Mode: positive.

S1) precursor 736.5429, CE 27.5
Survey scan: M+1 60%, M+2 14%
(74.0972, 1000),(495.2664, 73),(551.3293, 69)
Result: Unknown. Retention time: 644 s.

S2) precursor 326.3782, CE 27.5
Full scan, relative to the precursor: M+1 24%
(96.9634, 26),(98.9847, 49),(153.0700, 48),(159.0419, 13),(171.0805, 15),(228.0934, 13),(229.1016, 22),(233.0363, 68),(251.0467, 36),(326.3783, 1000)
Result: No confident match or formula. Retention time: 637 s.

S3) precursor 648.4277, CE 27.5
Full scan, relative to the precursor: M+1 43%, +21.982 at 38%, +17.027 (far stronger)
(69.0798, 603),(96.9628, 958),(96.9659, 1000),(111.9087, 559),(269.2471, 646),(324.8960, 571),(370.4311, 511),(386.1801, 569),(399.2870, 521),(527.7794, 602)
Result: Not annotated. Retention time: 638 s.

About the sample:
Species: Homo sapiens
MS platform: Thermo Q Exactive Orbitrap
Study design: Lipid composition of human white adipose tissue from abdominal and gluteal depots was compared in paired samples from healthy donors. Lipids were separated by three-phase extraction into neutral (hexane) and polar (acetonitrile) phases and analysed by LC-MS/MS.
Extract: hexane phase (neutral lipids)
Clinical group: healthy
Material: adipose tissue
Sample: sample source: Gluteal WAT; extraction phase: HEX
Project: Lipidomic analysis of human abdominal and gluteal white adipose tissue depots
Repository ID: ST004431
